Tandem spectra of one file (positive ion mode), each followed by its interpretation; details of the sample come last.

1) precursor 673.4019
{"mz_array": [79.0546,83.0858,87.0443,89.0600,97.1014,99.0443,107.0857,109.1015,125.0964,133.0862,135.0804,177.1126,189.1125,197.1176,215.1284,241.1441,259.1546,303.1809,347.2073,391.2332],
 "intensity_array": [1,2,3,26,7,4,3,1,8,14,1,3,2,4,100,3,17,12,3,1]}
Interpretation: The ion is C31H61O15+. It comes off at 413 s.
Peak assignments: 89.0600 = C4H9O2+; 97.1014 = C7H13+; 125.0964 = C8H13O+; 197.1176 = C11H17O3+; 215.1284 = C11H19O4+; 259.1546 = C13H23O5+; 303.1809 = C15H27O6+

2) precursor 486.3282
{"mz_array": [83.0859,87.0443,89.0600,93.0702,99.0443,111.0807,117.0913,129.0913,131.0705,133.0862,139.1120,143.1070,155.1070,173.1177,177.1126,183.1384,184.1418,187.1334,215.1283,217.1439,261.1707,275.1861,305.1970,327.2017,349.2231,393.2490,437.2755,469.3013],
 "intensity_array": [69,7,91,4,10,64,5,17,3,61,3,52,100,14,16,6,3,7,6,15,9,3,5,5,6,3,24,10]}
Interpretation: C22H48NO10+; most likely C22H44O10 as [M+NH4]+. No structure assigned. It comes off at 414 s.
Peak assignments: 83.0859 = C6H11+; 87.0443 = C4H7O2+; 89.0600 = C4H9O2+; 93.0702 = C7H9+; 99.0443 = C5H7O2+; 111.0807 = C7H11O+; 117.0913 = C6H13O2+; 129.0913 = C7H13O2+; 143.1070 = C8H15O2+; 155.1070 = C9H15O2+; 173.1177 = C9H17O3+; 177.1126 = C8H17O4+; 183.1384 = C11H19O2+; 187.1334 = C10H19O3+; 215.1283 = C11H19O4+; 217.1439 = C11H21O4+; 261.1707 = C13H25O5+; 327.2017 = C14H31O8+; 437.2755 = C21H41O9+ (CH7NO lost); 469.3013 = C22H45O10+ (NH3 lost)

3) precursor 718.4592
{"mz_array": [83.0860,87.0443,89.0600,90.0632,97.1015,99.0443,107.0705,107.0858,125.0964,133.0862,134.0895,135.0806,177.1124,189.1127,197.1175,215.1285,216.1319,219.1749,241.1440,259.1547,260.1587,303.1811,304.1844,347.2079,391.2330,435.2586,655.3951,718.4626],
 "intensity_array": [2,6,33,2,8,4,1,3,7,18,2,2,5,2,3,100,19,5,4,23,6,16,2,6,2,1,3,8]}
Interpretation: C33H68NO15+; most likely C33H64O15 as [M+NH4]+. No structure assigned. It comes off at 414 s.
Peak assignments: 87.0443 = C4H7O2+; 89.0600 = C4H9O2+; 97.1015 = C7H13+; 99.0443 = C5H7O2+; 125.0964 = C8H13O+; 177.1124 = C8H17O4+; 215.1285 = C11H19O4+; 219.1749 = C15H23O+; 259.1547 = C13H23O5+; 303.1811 = C15H27O6+; 347.2079 = C17H31O7+; 718.4626 = precursor

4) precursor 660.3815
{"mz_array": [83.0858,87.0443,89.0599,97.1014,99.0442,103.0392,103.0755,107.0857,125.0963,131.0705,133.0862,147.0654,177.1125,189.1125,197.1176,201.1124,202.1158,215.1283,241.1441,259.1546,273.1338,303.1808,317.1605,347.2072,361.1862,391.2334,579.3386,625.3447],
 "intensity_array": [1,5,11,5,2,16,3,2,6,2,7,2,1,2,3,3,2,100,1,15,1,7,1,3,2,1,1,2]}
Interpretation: C29H58NO15+; most likely C29H54O15 as [M+NH4]+. No structure assigned. Class: Carboxylic acids and derivatives. It comes off at 414 s.
Candidates for C29H54O15 [M+NH4]+, with the chance of each: O=C(O)CCCCCCCC(=O)OCCOCCOCCOCCOCCOCCOCCOCCOCCOCC(=O)O (in silico): 0.22; something else: 0.78
Peak assignments: 87.0443 = C4H7O2+; 89.0599 = C4H9O2+; 97.1014 = C7H13+; 103.0392 = C4H7O3+; 125.0963 = C8H13O+; 215.1283 = C11H19O4+; 259.1546 = C13H23O5+; 303.1808 = C15H27O6+

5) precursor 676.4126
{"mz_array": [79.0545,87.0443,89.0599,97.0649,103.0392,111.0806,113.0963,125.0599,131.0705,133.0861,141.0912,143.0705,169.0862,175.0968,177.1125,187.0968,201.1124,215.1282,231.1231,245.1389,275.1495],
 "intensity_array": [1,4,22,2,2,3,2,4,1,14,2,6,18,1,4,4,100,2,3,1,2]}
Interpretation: C30H62NO15+; most likely C30H58O15 as [M+NH4]+. No structure assigned. It comes off at 415 s.
Candidates for C30H58O15 [M+NH4]+, with the chance of each: COC(=O)CCCCCC(=O)OCCOCCOCCOCCOCCOCCOCCOCCOCCOCCOCCO (in silico): 0.13; O=C(O)CCCCCCC(=O)OCCOCCOCCOCCOCCOCCOCCOCCOCCOCCOCCO (in silico): 0.04; something else: 0.83
Peak assignments: 89.0599 = C4H9O2+; 125.0599 = C7H9O2+; 143.0705 = C7H11O3+; 169.0862 = C9H13O3+; 187.0968 = C9H15O4+; 201.1124 = C10H17O4+

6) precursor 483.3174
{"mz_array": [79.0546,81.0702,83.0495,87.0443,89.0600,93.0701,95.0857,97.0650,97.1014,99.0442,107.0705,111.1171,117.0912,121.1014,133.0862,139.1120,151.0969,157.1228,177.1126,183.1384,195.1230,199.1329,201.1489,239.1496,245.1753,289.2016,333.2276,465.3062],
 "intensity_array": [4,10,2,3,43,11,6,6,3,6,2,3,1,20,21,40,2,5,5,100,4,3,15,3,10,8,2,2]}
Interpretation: C23H47O10+; most likely C23H46O10 as [M+H]+. No structure assigned. It comes off at 416 s.
Peak assignments: 79.0546 = C6H7+; 81.0702 = C6H9+; 89.0600 = C4H9O2+; 93.0701 = C7H9+; 95.0857 = C7H11+; 97.0650 = C6H9O+; 99.0442 = C5H7O2+; 121.1014 = C9H13+; 139.1120 = C9H15O+; 157.1228 = C9H17O2+; 177.1126 = C8H17O4+; 183.1384 = C11H19O2+; 201.1489 = C11H21O3+; 245.1753 = C13H25O4+; 289.2016 = C15H29O5+

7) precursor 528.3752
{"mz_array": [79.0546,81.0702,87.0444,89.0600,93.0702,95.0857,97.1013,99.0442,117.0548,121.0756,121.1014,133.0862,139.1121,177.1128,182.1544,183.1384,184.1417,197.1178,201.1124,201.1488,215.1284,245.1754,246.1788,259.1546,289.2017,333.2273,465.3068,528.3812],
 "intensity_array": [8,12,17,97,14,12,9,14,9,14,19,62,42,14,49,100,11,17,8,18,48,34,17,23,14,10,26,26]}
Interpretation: The ion is C25H54NO10+. It comes off at 417 s.
Peak assignments: 79.0546 = C6H7+; 81.0702 = C6H9+; 87.0444 = C4H7O2+; 89.0600 = C4H9O2+; 93.0702 = C7H9+; 95.0857 = C7H11+; 97.1013 = C7H13+; 99.0442 = C5H7O2+; 117.0548 = C5H9O3+; 121.1014 = C9H13+; 139.1121 = C9H15O+; 177.1128 = C8H17O4+; 182.1544 = C11H20NO+; 183.1384 = C11H19O2+; 197.1178 = C11H17O3+; 201.1124 = C10H17O4+; 201.1488 = C11H21O3+; 215.1284 = C11H19O4+; 245.1754 = C13H25O4+; 259.1546 = C13H23O5+; 289.2017 = C15H29O5+; 465.3068 = C23H45O9+ (C2H9NO lost); 528.3812 = precursor

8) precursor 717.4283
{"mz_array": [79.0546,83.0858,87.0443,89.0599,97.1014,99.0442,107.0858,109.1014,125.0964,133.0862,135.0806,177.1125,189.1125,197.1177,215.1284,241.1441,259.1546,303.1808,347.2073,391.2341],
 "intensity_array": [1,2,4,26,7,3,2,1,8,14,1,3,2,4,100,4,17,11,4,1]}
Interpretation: The ion is C33H65O16+. It comes off at 417 s.
Peak assignments: 89.0599 = C4H9O2+; 97.1014 = C7H13+; 125.0964 = C8H13O+; 197.1177 = C11H17O3+; 215.1284 = C11H19O4+; 259.1546 = C13H23O5+; 303.1808 = C15H27O6+

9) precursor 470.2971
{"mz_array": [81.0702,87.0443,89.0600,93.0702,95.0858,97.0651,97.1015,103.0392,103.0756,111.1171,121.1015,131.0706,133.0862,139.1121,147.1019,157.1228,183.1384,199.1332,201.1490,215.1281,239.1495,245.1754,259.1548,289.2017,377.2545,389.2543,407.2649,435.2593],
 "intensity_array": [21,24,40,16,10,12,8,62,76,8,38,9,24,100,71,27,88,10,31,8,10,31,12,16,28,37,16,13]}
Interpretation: C21H44NO10+; most likely C21H40O10 as [M+NH4]+. No structure assigned. It comes off at 418 s.
Peak assignments: 81.0702 = C6H9+; 87.0443 = C4H7O2+; 89.0600 = C4H9O2+; 93.0702 = C7H9+; 95.0858 = C7H11+; 97.0651 = C6H9O+; 97.1015 = C7H13+; 103.0392 = C4H7O3+; 103.0756 = C5H11O2+; 111.1171 = C8H15+; 121.1015 = C9H13+; 131.0706 = C6H11O3+; 139.1121 = C9H15O+; 147.1019 = C7H15O3+; 157.1228 = C9H17O2+; 183.1384 = C11H19O2+; 199.1332 = C11H19O3+; 201.1490 = C11H21O3+; 215.1281 = C11H19O4+; 239.1495 = C10H23O6+; 245.1754 = C13H25O4+; 289.2017 = C15H29O5+; 377.2545 = C19H37O7+ (C2H7NO3 lost); 389.2543 = C20H37O7+ (CH7NO3 lost); 407.2649 = C20H39O8+ (CH5NO2 lost); 435.2593 = C21H39O9+ (H2O + NH3 lost)

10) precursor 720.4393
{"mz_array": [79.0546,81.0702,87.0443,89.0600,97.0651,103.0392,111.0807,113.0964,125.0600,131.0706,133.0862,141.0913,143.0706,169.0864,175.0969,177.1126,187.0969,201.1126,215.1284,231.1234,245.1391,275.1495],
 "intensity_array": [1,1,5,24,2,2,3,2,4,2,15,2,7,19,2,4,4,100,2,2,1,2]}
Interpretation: C32H66NO16+; most likely C32H62O16 as [M+NH4]+. No structure assigned. It comes off at 419 s.
Candidates for C32H62O16 [M+NH4]+, with the chance of each: COC(=O)CCCCCC(=O)OCCOCCOCCOCCOCCOCCOCCOCCOCCOCCOCCOCCO (in silico): 0.14; O=C(O)CCCCCCC(=O)OCCOCCOCCOCCOCCOCCOCCOCCOCCOCCOCCOCCO (in silico): 0.04; something else: 0.82
Peak assignments: 87.0443 = C4H7O2+; 89.0600 = C4H9O2+; 125.0600 = C7H9O2+; 143.0706 = C7H11O3+; 169.0864 = C9H13O3+; 177.1126 = C8H17O4+; 201.1126 = C10H17O4+

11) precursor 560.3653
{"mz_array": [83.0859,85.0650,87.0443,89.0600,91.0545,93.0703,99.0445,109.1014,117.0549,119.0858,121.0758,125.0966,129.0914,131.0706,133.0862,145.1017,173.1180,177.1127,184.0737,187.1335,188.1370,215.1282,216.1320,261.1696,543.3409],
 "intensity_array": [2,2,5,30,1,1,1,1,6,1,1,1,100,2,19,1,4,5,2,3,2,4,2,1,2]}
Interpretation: C25H54NO12+; most likely C25H50O12 as [M+NH4]+. No structure assigned. It comes off at 420 s.
Candidates for C25H50O12 [M+NH4]+, with the chance of each: CCC(C)C(=O)OCCOCCOCCOCCOCCOCCOCCOCCOCCOCCO: 0.19; CCCCC(=O)OCCOCCOCCOCCOCCOCCOCCOCCOCCOCCO (in silico): 0.07; CC(C)CC(=O)OCCOCCOCCOCCOCCOCCOCCOCCOCCOCCO (in silico): 0.05; something else: 0.69
Peak assignments: 87.0443 = C4H7O2+; 89.0600 = C4H9O2+; 117.0549 = C5H9O3+; 129.0914 = C7H13O2+; 177.1127 = C8H17O4+; 215.1282 = C11H19O4+

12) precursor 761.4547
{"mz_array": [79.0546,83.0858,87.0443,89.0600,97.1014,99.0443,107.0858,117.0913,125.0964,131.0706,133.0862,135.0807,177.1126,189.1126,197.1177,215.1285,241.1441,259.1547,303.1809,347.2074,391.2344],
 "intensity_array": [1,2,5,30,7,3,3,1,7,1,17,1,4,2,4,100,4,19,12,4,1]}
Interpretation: The ion is C35H69O17+. It comes off at 421 s.
Peak assignments: 87.0443 = C4H7O2+; 89.0600 = C4H9O2+; 97.1014 = C7H13+; 125.0964 = C8H13O+; 197.1177 = C11H17O3+; 215.1285 = C11H19O4+; 241.1441 = C13H21O4+; 259.1547 = C13H23O5+; 303.1809 = C15H27O6+

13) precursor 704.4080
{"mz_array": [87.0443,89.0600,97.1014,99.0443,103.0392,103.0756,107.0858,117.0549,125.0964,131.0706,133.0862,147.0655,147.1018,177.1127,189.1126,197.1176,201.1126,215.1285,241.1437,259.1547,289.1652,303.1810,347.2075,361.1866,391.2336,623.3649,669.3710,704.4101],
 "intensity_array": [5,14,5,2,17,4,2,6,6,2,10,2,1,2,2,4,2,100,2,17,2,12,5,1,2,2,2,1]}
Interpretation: C31H62NO16+; most likely C31H58O16 as [M+NH4]+. No structure assigned. Class: Carboxylic acids and derivatives. It comes off at 421 s.
Candidates for C31H58O16 [M+NH4]+, with the chance of each: O=C(O)CCCCCCCC(=O)OCCOCCOCCOCCOCCOCCOCCOCCOCCOCCOCC(=O)O (in silico): 0.22; something else: 0.78
Peak assignments: 87.0443 = C4H7O2+; 89.0600 = C4H9O2+; 97.1014 = C7H13+; 103.0392 = C4H7O3+; 117.0549 = C5H9O3+; 125.0964 = C8H13O+; 215.1285 = C11H19O4+; 259.1547 = C13H23O5+; 303.1810 = C15H27O6+; 347.2075 = C17H31O7+; 704.4101 = precursor

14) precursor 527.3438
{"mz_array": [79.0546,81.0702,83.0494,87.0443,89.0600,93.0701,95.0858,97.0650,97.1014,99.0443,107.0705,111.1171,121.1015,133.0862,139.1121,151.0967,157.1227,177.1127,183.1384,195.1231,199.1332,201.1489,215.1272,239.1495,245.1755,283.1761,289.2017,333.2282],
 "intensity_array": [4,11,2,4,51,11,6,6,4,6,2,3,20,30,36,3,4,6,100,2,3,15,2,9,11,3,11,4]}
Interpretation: C25H51O11+; most likely C25H50O11 as [M+H]+. No structure assigned. Class: Fatty Acyls. It comes off at 422 s.
Peak assignments: 79.0546 = C6H7+; 81.0702 = C6H9+; 89.0600 = C4H9O2+; 93.0701 = C7H9+; 95.0858 = C7H11+; 97.0650 = C6H9O+; 99.0443 = C5H7O2+; 121.1015 = C9H13+; 139.1121 = C9H15O+; 157.1227 = C9H17O2+; 177.1127 = C8H17O4+; 183.1384 = C11H19O2+; 201.1489 = C11H21O3+; 239.1495 = C10H23O6+; 245.1755 = C13H25O4+; 289.2017 = C15H29O5+

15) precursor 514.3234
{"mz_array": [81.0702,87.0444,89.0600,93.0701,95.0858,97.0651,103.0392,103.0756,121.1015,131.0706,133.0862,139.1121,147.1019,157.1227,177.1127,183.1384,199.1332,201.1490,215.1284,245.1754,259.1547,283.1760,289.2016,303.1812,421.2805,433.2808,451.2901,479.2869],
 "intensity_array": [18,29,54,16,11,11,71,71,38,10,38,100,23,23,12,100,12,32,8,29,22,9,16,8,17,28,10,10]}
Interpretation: C23H48NO11+; most likely C23H44O11 as [M+NH4]+. No structure assigned. It comes off at 422 s.
Peak assignments: 81.0702 = C6H9+; 87.0444 = C4H7O2+; 89.0600 = C4H9O2+; 93.0701 = C7H9+; 95.0858 = C7H11+; 97.0651 = C6H9O+; 103.0392 = C4H7O3+; 103.0756 = C5H11O2+; 121.1015 = C9H13+; 131.0706 = C6H11O3+; 139.1121 = C9H15O+; 147.1019 = C7H15O3+; 157.1227 = C9H17O2+; 177.1127 = C8H17O4+; 183.1384 = C11H19O2+; 199.1332 = C11H19O3+; 201.1490 = C11H21O3+; 215.1284 = C11H19O4+; 245.1754 = C13H25O4+; 259.1547 = C13H23O5+; 283.1760 = C12H27O7+; 289.2016 = C15H29O5+; 421.2805 = C21H41O8+ (C2H7NO3 lost); 433.2808 = C22H41O8+ (CH7NO3 lost); 451.2901 = C22H43O9+ (CH5NO2 lost); 479.2869 = C23H43O10+ (H2O + NH3 lost)

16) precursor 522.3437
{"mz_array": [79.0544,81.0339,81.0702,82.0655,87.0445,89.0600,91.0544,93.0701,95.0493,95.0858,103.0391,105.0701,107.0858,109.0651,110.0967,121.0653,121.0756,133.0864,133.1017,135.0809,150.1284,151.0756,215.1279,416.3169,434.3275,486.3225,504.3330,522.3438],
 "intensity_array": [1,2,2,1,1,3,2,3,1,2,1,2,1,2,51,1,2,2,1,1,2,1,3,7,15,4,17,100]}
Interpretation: The ion is C29H48NO7+. It comes off at 422 s.
Peak assignments: 81.0702 = C6H9+; 93.0701 = C7H9+; 110.0967 = C7H12N+; 215.1279 = C11H19O4+; 416.3169 = C26H42NO3+; 434.3275 = C26H44NO4+ (C3H4O3 lost); 486.3225 = C29H44NO5+ (2 H2O lost); 504.3330 = C29H46NO6+ (H2O lost); 522.3438 = precursor

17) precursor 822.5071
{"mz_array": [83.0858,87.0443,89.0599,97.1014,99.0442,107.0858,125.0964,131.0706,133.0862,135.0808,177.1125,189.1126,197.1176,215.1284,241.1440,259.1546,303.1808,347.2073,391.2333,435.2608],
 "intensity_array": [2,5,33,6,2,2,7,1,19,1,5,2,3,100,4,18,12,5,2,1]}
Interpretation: C37H76NO18+; most likely C37H72O18 as [M+NH4]+. No structure assigned. It comes off at 423 s.
Candidates for C37H72O18 [M+NH4]+, with the chance of each: O=C(O)CCCCCCCC(=O)OCCOCCOCCOCCOCCOCCOCCOCCOCCOCCOCCOCCOCCOCCO (in silico): 0.17; something else: 0.83
Peak assignments: 87.0443 = C4H7O2+; 89.0599 = C4H9O2+; 97.1014 = C7H13+; 125.0964 = C8H13O+; 177.1125 = C8H17O4+; 215.1284 = C11H19O4+; 241.1440 = C13H21O4+; 259.1546 = C13H23O5+; 303.1808 = C15H27O6+; 347.2073 = C17H31O7+

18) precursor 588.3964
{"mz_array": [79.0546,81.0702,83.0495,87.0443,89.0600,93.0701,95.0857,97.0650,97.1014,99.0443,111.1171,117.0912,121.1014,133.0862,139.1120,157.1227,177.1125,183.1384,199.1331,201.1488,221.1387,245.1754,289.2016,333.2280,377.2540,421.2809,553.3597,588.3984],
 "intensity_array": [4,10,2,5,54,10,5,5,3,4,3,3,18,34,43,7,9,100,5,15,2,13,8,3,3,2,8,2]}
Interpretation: C27H58NO12+; most likely C27H54O12 as [M+NH4]+. No structure assigned. It comes off at 424 s.
Peak assignments: 81.0702 = C6H9+; 87.0443 = C4H7O2+; 89.0600 = C4H9O2+; 93.0701 = C7H9+; 95.0857 = C7H11+; 97.0650 = C6H9O+; 121.1014 = C9H13+; 139.1120 = C9H15O+; 157.1227 = C9H17O2+; 177.1125 = C8H17O4+; 183.1384 = C11H19O2+; 199.1331 = C11H19O3+; 201.1488 = C11H21O3+; 245.1754 = C13H25O4+; 289.2016 = C15H29O5+; 553.3597 = C27H53O11+ (H2O + NH3 lost); 588.3984 = precursor

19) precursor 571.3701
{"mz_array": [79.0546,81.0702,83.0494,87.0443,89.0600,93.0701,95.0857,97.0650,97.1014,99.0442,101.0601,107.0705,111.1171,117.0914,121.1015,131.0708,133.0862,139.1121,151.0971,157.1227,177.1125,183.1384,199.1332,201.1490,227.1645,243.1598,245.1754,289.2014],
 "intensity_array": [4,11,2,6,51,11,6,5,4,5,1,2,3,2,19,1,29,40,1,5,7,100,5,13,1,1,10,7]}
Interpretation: The ion is C27H55O12+. Class: Fatty Acyls. It comes off at 425 s.
Peak assignments: 79.0546 = C6H7+; 81.0702 = C6H9+; 87.0443 = C4H7O2+; 89.0600 = C4H9O2+; 93.0701 = C7H9+; 95.0857 = C7H11+; 97.0650 = C6H9O+; 99.0442 = C5H7O2+; 121.1015 = C9H13+; 139.1121 = C9H15O+; 157.1227 = C9H17O2+; 177.1125 = C8H17O4+; 183.1384 = C11H19O2+; 199.1332 = C11H19O3+; 201.1490 = C11H21O3+; 245.1754 = C13H25O4+; 289.2014 = C15H29O5+

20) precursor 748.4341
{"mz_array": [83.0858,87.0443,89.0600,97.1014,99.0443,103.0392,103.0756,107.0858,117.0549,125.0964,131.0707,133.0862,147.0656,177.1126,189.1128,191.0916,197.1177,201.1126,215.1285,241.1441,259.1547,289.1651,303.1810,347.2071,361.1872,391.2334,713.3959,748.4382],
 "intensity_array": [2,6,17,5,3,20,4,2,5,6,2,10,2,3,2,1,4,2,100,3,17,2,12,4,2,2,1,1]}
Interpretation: C33H66NO17+; most likely C33H62O17 as [M+NH4]+. No structure assigned. Class: Carboxylic acids and derivatives. It comes off at 425 s.
Candidates for C33H62O17 [M+NH4]+, with the chance of each: O=C(O)CCCCCCCC(=O)OCCOCCOCCOCCOCCOCCOCCOCCOCCOCCOCCOCC(=O)O (in silico): 0.21; something else: 0.79
Peak assignments: 87.0443 = C4H7O2+; 89.0600 = C4H9O2+; 97.1014 = C7H13+; 103.0392 = C4H7O3+; 117.0549 = C5H9O3+; 125.0964 = C8H13O+; 215.1285 = C11H19O4+; 259.1547 = C13H23O5+; 303.1810 = C15H27O6+; 347.2071 = C17H31O7+; 748.4382 = precursor

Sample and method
Source given for the study: environmental samples
Mass spectrometer: Q Exactive
Study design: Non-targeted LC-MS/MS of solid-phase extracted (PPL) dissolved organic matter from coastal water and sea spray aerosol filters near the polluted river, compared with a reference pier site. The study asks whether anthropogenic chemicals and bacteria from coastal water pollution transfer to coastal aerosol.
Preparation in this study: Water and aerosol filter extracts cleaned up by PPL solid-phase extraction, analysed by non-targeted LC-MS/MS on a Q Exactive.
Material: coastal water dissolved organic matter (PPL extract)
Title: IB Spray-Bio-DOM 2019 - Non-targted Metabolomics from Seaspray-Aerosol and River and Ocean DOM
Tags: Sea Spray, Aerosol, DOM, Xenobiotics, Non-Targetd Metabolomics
